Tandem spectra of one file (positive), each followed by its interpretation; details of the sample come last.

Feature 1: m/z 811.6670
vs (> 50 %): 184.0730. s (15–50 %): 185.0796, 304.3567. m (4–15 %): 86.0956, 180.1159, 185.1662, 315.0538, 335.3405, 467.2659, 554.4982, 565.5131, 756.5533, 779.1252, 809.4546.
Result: Lipid: SM 42:3;O2 (C47H91N2O6P, [M+H]+). Elutes at 412 s.
Fragment ions: 86.0956 = C5H12N+ | 184.0730 = C5H15NO4P+ | 185.1662 = C10H21N2O+ | 335.3405 = C22H43N2+

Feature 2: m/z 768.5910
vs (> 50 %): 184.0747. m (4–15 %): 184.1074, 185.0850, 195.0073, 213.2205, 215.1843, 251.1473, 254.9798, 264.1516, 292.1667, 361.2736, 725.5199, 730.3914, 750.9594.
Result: Lipid: PC O-36:4 (C44H82NO7P, [M+H]+). Elutes at 430 s.
Fragment ions: 213.2205 = C14H29O+ | 292.1667 = C13H27NO4P+ | 361.2736 = C23H37O3+

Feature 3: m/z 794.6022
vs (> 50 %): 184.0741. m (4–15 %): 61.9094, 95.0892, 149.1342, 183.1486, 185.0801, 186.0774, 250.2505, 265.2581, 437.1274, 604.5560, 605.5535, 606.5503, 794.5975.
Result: Level 3: PC O-38:5 | C46H84NO7P | [M+H]+. Only the total of carbons and double bonds is known. Elutes at 469 s.
Fragment ions: 184.0741 = C5H15NO4P+ | 794.5975 = C46H85NO7P+ (precursor)

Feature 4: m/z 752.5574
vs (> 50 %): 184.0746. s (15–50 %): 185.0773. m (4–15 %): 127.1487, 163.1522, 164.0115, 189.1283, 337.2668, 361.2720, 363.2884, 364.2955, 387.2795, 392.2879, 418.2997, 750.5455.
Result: Ion formula probably C43H79NO7P+. Class: Glycerophospholipids. Elutes at 493 s.
Fragment ions: 127.1487 = C9H19+ | 164.0115 = C4H7NO4P+ | 189.1283 = C13H17O+ | 361.2720 = C23H37O3+ | 363.2884 = C23H39O3+ | 364.2955 = C19H43NO3P+

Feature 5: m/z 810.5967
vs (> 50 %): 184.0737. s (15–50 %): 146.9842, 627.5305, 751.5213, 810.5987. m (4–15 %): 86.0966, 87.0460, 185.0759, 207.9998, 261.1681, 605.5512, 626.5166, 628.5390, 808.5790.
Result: Composition C44H86NNaO8P+; not identified further. Class: Glycerophospholipids. Elutes at 632 s.
Fragment ions: 86.0966 = C5H12N+ | 146.9842 = C4H4O4P+ | 261.1681 = C13H25O5+ | 751.5213 = C41H77NaO8P+ loss of C3H9N | 810.5987 = C44H86NNaO8P+ (precursor)

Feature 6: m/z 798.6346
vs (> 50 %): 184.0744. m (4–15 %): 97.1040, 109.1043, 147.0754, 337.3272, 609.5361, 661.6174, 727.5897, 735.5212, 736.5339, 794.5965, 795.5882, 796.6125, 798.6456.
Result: ether phosphatidylcholine; PC O-38:3; C46H88NO7P; [M+H]+. Elutes at 799 s.
Fragment ions: 609.5361 = C38H74O3P+ loss of C8H15NO4 | 661.6174 = C43H81O4+ loss of C3H8NO3P | 798.6456 = C46H89NO7P+ (precursor)

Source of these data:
Acquired on: maXis
Run type: blank
Project: CF Strains ASM Media
